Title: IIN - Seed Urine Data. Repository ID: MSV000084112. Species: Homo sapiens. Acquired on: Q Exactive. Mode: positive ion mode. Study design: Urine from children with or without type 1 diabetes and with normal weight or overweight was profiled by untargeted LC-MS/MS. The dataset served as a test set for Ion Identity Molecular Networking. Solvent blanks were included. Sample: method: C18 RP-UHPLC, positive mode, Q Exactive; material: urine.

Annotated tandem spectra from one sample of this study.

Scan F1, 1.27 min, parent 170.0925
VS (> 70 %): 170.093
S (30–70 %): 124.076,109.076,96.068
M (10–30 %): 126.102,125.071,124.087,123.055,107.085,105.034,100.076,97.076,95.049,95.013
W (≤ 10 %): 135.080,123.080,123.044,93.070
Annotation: Likely formula C7H11N3O2 ([M+H]+, ion C7H12N3O2+).
Peak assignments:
- m/z 95.013 C5H3O2+ (loss of C2H9N3)
- m/z 95.049 C6H7O+ (loss of CH5N3O)
- m/z 97.076 C5H9N2+ (loss of C2H3NO2)
- m/z 100.076 C5H10NO+ (loss of C2H2N2O)
- m/z 109.076 C6H9N2+ (loss of CH3NO2)
- m/z 123.055 C6H7N2O+ (loss of CH5NO)
- m/z 124.087 C6H10N3+ (loss of CH2O2)
- m/z 125.071 C6H9N2O+ (loss of CH3NO)
- m/z 126.102 C6H12N3+ (loss of CO2)
- m/z 170.093 C7H12N3O2+ (precursor)
Candidates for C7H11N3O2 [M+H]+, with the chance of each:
- 3-methylhistidine, Cn1cncc1CC(N)C(=O)O, p=0.43
- 1-Methyl-L-histidine, Cn1cnc(CC(N)C(=O)O)c1, p=0.11
- not listed, p=0.46

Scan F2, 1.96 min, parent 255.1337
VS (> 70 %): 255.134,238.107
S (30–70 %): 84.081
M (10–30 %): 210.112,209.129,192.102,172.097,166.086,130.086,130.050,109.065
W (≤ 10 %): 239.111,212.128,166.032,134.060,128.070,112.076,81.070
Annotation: Likely formula C12H18N2O4 ([M+H]+, ion C12H19N2O4+).
Peak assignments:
- m/z 81.070 C6H9+ (loss of C6H10N2O4)
- m/z 84.081 C5H10N+ (loss of C7H9NO4)
- m/z 109.065 C7H9O+ (loss of C5H10N2O3)
- m/z 112.076 C6H10NO+ (loss of C6H9NO3)
- m/z 128.070 C6H10NO2+ (loss of C6H9NO2)
- m/z 130.050 C5H8NO3+ (loss of C7H11NO)
- m/z 130.086 C6H12NO2+ (loss of C6H7NO2)
- m/z 134.060 C8H8NO+ (loss of C4H11NO3)
- m/z 166.086 C9H12NO2+ (loss of C3H7NO2)
- m/z 172.097 C8H14NO3+ (loss of C4H5NO)
- m/z 192.102 C11H14NO2+ (loss of CH5NO2)
- m/z 209.129 C11H17N2O2+ (loss of CH2O2)
- m/z 210.112 C11H16NO3+ (loss of CH3NO)
- m/z 212.128 C11H18NO3+ (loss of HNCO)
- m/z 238.107 C12H16NO4+ (loss of NH3)
- m/z 255.134 C12H19N2O4+ (precursor)

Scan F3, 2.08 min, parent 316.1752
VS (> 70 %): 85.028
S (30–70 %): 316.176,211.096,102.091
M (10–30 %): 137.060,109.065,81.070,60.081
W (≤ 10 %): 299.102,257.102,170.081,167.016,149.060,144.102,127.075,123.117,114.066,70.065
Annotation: [M+H]+ of CAR 8:2;O2, C15H25NO6 (rule-based lipid annotation). Only the carbons, unsaturation and extra oxygens of the chain are known.
Peak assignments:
- m/z 60.081 C3H10N+
- m/z 70.065 C4H8N+
- m/z 81.070 C6H9+
- m/z 85.028 C4H5O2+
- m/z 102.091 C5H12NO+
- m/z 109.065 C7H9O+
- m/z 123.117 C9H15+ (loss of C6H11NO6)
- m/z 127.075 C7H11O2+ (loss of C8H15NO4)
- m/z 137.060 C8H9O2+ (loss of C7H17NO4)
- m/z 144.102 C7H14NO2+ (loss of C8H12O4)
- m/z 149.060 C9H9O2+ (loss of C6H17NO4)
- m/z 170.081 C8H12NO3+ (loss of C7H14O3)
- m/z 211.096 C11H15O4+ (loss of C4H11NO2)
- m/z 257.102 C12H17O6+ (loss of C3H9N)
- m/z 316.176 C15H26NO6+ (precursor)

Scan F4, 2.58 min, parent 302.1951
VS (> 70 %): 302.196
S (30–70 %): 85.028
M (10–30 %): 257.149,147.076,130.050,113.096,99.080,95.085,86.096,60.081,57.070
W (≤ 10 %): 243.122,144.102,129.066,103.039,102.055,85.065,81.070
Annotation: Fragments are those of a acylcarnitine. Mass fits CAR 8:1;O, C15H27NO5, as [M+H]+.
Peak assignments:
- m/z 57.070 C4H9+
- m/z 60.081 C3H10N+
- m/z 81.070 C6H9+
- m/z 85.028 C4H5O2+
- m/z 85.065 C5H9O+
- m/z 86.096 C5H12N+
- m/z 95.085 C7H11+
- m/z 99.080 C6H11O+
- m/z 102.055 C4H8NO2+
- m/z 103.039 C4H7O3+ (loss of C11H21NO2)
- m/z 113.096 C7H13O+ (loss of C8H15NO4)
- m/z 130.050 C5H8NO3+ (loss of C10H20O2)
- m/z 144.102 C7H14NO2+ (loss of C8H14O3)
- m/z 243.122 C12H19O5+ (loss of C3H9N)
- m/z 302.196 C15H28NO5+ (precursor)

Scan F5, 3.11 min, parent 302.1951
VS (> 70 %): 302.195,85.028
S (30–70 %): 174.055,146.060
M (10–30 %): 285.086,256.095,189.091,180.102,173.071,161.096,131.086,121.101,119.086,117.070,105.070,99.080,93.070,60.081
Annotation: Fragments are those of a acylcarnitine. Mass fits CAR 8:1;O, C15H27NO5, as [M+H]+. The places of the oxygens and of any double bond are not determined.
Peak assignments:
- m/z 60.081 C3H10N+
- m/z 85.028 C4H5O2+
- m/z 93.070 C7H9+
- m/z 99.080 C6H11O+
- m/z 105.070 C8H9+ (loss of C7H19NO5)
- m/z 117.070 C9H9+ (loss of C6H19NO5)
- m/z 119.086 C9H11+ (loss of C6H17NO5)
- m/z 121.101 C9H13+ (loss of C6H15NO5)
- m/z 131.086 C10H11+ (loss of C5H17NO5)
- m/z 146.060 C9H8NO+ (loss of C6H20O4)
- m/z 161.096 C11H13O+ (loss of C4H15NO4)
- m/z 189.091 C12H13O2+ (loss of C3H15NO3)
- m/z 302.195 C15H28NO5+ (precursor)

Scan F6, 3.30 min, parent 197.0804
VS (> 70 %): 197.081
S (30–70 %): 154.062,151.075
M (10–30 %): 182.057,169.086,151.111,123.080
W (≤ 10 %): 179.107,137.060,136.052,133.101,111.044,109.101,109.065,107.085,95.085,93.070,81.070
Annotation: Likely formula C10H12O4 ([M+H]+, ion C10H13O4+).
Peak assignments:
- m/z 81.070 C6H9+ (loss of C4H4O4)
- m/z 93.070 C7H9+ (loss of C3H4O4)
- m/z 95.085 C7H11+ (loss of C3H2O4)
- m/z 107.085 C8H11+ (loss of C2H2O4)
- m/z 109.065 C7H9O+ (loss of C3H4O3)
- m/z 109.101 C8H13+ (loss of C2O4)
- m/z 111.044 C6H7O2+ (loss of C4H6O2)
- m/z 123.080 C8H11O+ (loss of C2H2O3)
- m/z 136.052 C8H8O2+•
- m/z 137.060 C8H9O2+ (loss of C2H4O2)
- m/z 151.075 C9H11O2+ (loss of CH2O2)
- m/z 154.062 C8H10O3+•
- m/z 169.086 C9H13O3+ (loss of CO)
- m/z 182.057 C9H10O4+•
- m/z 197.081 C10H13O4+ (precursor)
Candidates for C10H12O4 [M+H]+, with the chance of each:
- 2,6-dimethoxy-3,5-dimethylcyclohexa-2,5-diene-1,4-dione, COC1=C(C)C(=O)C(C)=C(OC)C1=O, p=0.07
- Aurantiogliocladin, COC1=C(OC)C(=O)C(C)=C(C)C1=O, p=0.05
- 4,5-dimethoxy-3,6-dimethylcyclohexa-3,5-diene-1,2-dione, COC1=C(C)C(=O)C(=O)C(C)=C1OC, p=0.04
- not listed, p=0.84

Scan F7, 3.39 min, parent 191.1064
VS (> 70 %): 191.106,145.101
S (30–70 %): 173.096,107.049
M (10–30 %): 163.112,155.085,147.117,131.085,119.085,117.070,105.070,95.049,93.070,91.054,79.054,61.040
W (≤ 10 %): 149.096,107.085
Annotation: Ion formula C12H15O2+; adduct and structure open.
Peak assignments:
- m/z 79.054 C6H7+ (loss of C6H8O2)
- m/z 91.054 C7H7+ (loss of C5H8O2)
- m/z 93.070 C7H9+ (loss of C5H6O2)
- m/z 95.049 C6H7O+ (loss of C6H8O)
- m/z 105.070 C8H9+ (loss of C4H6O2)
- m/z 107.049 C7H7O+ (loss of C5H8O)
- m/z 107.085 C8H11+ (loss of C4H4O2)
- m/z 117.070 C9H9+ (loss of C3H6O2)
- m/z 119.085 C9H11+ (loss of C3H4O2)
- m/z 131.085 C10H11+ (loss of C2H4O2)
- m/z 145.101 C11H13+ (loss of CH2O2)
- m/z 147.117 C11H15+ (loss of CO2)
- m/z 149.096 C10H13O+ (loss of C2H2O)
- m/z 155.085 C12H11+ (loss of 2 H2O)
- m/z 163.112 C11H15O+ (loss of CO)
- m/z 173.096 C12H13O+ (loss of H2O)
- m/z 191.106 C12H15O2+ (precursor)

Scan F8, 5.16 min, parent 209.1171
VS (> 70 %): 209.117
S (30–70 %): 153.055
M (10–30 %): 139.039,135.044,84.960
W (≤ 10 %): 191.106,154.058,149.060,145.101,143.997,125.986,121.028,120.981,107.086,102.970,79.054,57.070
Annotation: Ion formula C12H17O3+; adduct and structure open.
Peak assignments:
- m/z 57.070 C4H9+ (loss of C8H8O3)
- m/z 121.028 C7H5O2+ (loss of C5H12O)
- m/z 135.044 C8H7O2+ (loss of C4H10O)
- m/z 139.039 C7H7O3+ (loss of C5H10)
- m/z 149.060 C9H9O2+ (loss of C3H8O)
- m/z 153.055 C8H9O3+ (loss of C4H8)
- m/z 209.117 C12H17O3+ (precursor)

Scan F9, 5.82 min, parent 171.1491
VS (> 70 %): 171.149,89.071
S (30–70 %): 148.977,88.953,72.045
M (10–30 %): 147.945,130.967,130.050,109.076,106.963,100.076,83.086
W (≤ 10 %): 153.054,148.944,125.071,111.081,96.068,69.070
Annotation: Ion formula C9H19N2O+; adduct and structure open.
Peak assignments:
- m/z 69.070 C5H9+ (loss of C4H10N2O)
- m/z 72.045 C3H6NO+ (loss of C6H13N)
- m/z 83.086 C6H11+ (loss of C3H8N2O)
- m/z 89.071 C3H9N2O+ (loss of C6H10)
- m/z 100.076 C5H10NO+ (loss of C4H9N)
- m/z 109.076 C6H9N2+ (loss of C3H10O)
- m/z 111.081 C7H11O+ (loss of C2H8N2)
- m/z 171.149 C9H19N2O+ (precursor)
Candidates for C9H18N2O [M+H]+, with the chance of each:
- 3-Cyclohexyl-1,1-dimethylurea, CN(C)C(=O)NC1CCCCC1, p=0.37
- not listed, p=0.63

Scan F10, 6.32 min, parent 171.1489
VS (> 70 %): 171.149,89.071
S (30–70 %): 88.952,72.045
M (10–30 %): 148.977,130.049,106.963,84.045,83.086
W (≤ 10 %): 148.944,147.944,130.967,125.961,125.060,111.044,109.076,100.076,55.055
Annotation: Ion formula C9H19N2O+; adduct and structure open.
Peak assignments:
- m/z 55.055 C4H7+ (loss of C5H12N2O)
- m/z 72.045 C3H6NO+ (loss of C6H13N)
- m/z 83.086 C6H11+ (loss of C3H8N2O)
- m/z 84.045 C4H6NO+ (loss of C5H13N)
- m/z 89.071 C3H9N2O+ (loss of C6H10)
- m/z 100.076 C5H10NO+ (loss of C4H9N)
- m/z 109.076 C6H9N2+ (loss of C3H10O)
- m/z 171.149 C9H19N2O+ (precursor)
Candidates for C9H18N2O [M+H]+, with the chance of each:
- 3-Cyclohexyl-1,1-dimethylurea, CN(C)C(=O)NC1CCCCC1, p=0.37
- not listed, p=0.63

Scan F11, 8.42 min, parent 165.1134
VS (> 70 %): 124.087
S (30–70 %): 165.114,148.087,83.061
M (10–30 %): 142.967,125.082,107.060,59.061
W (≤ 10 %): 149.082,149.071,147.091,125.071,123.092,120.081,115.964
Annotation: Ion formula C8H13N4+; adduct and structure open.
Peak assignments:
- m/z 59.061 C2H7N2+ (loss of C6H6N2)
- m/z 83.061 C4H7N2+ (loss of C4H6N2)
- m/z 107.060 C6H7N2+ (loss of C2H6N2)
- m/z 123.092 C7H11N2+ (loss of CH2N2)
- m/z 124.087 C6H10N3+ (loss of C2H3N)
- m/z 125.082 C5H9N4+ (loss of C3H4)
- m/z 148.087 C8H10N3+ (loss of NH3)
- m/z 149.082 C7H9N4+ (loss of CH4)
- m/z 165.114 C8H13N4+ (precursor)

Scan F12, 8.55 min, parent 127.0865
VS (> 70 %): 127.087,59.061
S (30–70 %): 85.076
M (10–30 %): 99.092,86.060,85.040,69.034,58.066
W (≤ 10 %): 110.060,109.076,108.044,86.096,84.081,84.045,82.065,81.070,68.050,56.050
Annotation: Ion formula C6H11N2O+; adduct and structure open.
Peak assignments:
- m/z 56.050 C3H6N+ (loss of C3H5NO)
- m/z 58.066 C3H8N+ (loss of C3H3NO)
- m/z 59.061 C2H7N2+ (loss of C4H4O)
- m/z 68.050 C4H6N+ (loss of C2H5NO)
- m/z 69.034 C4H5O+ (loss of C2H6N2)
- m/z 82.065 C5H8N+ (loss of CH3NO)
- m/z 84.045 C4H6NO+ (loss of C2H5N)
- m/z 84.081 C5H10N+ (loss of HNCO)
- m/z 85.040 C3H5N2O+ (loss of C3H6)
- m/z 85.076 C4H9N2+ (loss of C2H2O)
- m/z 86.060 C4H8NO+ (loss of C2H3N)
- m/z 99.092 C5H11N2+ (loss of CO)
- m/z 109.076 C6H9N2+ (loss of H2O)
- m/z 110.060 C6H8NO+ (loss of NH3)
- m/z 127.087 C6H11N2O+ (precursor)
